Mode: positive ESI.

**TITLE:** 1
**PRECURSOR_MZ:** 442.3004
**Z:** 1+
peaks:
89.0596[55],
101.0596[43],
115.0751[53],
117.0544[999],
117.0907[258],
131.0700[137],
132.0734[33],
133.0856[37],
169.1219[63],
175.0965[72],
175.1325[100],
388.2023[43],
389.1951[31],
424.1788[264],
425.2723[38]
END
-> Likely formula C20H40O9 ([M+NH4]+, ion C20H44NO9+). Eluted at 6.6 min.
Assigned peaks: m/z 175.1325 C9H19O3+ | m/z 175.0965 C8H15O4+ | m/z 169.1219 C10H17O2+ | m/z 131.0700 C6H11O3+ | m/z 117.0907 C6H13O2+ | m/z 117.0544 C5H9O3+ | m/z 115.0751 C6H11O2+ | m/z 101.0596 C5H9O2+ | m/z 89.0596 C4H9O2+

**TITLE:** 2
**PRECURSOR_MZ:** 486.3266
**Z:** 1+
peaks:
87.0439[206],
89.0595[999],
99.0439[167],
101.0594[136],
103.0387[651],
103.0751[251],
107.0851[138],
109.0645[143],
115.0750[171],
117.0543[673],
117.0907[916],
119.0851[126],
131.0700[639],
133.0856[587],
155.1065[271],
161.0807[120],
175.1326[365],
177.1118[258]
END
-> Likely formula C22H44O10 ([M+NH4]+, ion C22H48NO10+). Eluted at 6.7 min.
Assigned peaks: m/z 177.1118 C8H17O4+ | m/z 175.1326 C9H19O3+ | m/z 161.0807 C7H13O4+ | m/z 155.1065 C9H15O2+ | m/z 131.0700 C6H11O3+ | m/z 119.0851 C9H11+ | m/z 117.0907 C6H13O2+ | m/z 117.0543 C5H9O3+ | m/z 115.0750 C6H11O2+ | m/z 109.0645 C7H9O+ | m/z 107.0851 C8H11+ | m/z 103.0751 C5H11O2+ | m/z 103.0387 C4H7O3+ | m/z 101.0594 C5H9O2+ | m/z 99.0439 C5H7O2+ | m/z 89.0595 C4H9O2+ | m/z 87.0439 C4H7O2+

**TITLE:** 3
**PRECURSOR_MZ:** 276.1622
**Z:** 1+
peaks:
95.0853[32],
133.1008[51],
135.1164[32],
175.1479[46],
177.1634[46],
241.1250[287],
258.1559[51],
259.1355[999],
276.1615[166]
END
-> Composition C13H26NO3S+; not identified further. Eluted at 7.0 min.
Assigned peaks: m/z 276.1615 precursor | m/z 259.1355 C13H23O3S+ (loss of NH3) | m/z 241.1250 C13H21O2S+ (loss of H2O + NH3) | m/z 177.1634 C13H21+ (loss of H5NO3S) | m/z 175.1479 C13H19+

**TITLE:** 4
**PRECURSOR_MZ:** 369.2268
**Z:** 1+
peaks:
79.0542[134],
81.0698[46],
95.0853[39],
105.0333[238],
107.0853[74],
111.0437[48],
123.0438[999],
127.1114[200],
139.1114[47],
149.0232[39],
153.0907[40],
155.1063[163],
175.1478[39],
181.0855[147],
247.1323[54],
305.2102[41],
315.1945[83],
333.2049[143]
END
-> Ion formula probably C20H33O6+. Eluted at 6.9 min.
Assigned peaks: m/z 333.2049 C20H29O4+ (loss of 2 H2O) | m/z 315.1945 C20H27O3+ (loss of 3 H2O) | m/z 305.2102 C19H29O3+ (loss of CH2O2 + H2O) | m/z 181.0855 C10H13O3+ | m/z 155.1063 C9H15O2+ | m/z 153.0907 C9H13O2+ | m/z 139.1114 C9H15O+ | m/z 127.1114 C8H15O+ | m/z 123.0438 C7H7O2+ | m/z 111.0437 C6H7O2+ | m/z 107.0853 C8H11+ | m/z 105.0333 C7H5O+ | m/z 81.0698 C6H9+ | m/z 79.0542 C6H7+

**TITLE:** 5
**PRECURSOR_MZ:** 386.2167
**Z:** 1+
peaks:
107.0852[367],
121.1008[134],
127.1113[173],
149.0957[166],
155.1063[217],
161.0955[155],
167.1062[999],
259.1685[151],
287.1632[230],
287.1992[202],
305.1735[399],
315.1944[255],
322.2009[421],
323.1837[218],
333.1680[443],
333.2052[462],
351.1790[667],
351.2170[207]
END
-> Composition C19H32NO7+; not identified further. Eluted at 6.8 min.
Assigned peaks: m/z 351.1790 C19H27O6+ (loss of H2O + NH3) | m/z 333.1680 C19H25O5+ (loss of 2 H2O + NH3) | m/z 323.1837 C18H27O5+ (loss of CH5NO2) | m/z 322.2009 C18H28NO4+ (loss of CH2O2 + H2O) | m/z 305.1735 C18H25O4+ (loss of CH7NO3) | m/z 287.1632 C18H23O3+ (loss of CH9NO4) | m/z 259.1685 C17H23O2+ | m/z 167.1062 C10H15O2+ | m/z 161.0955 C11H13O+ | m/z 155.1063 C9H15O2+ | m/z 149.0957 C10H13O+ | m/z 127.1113 C8H15O+ | m/z 107.0852 C8H11+
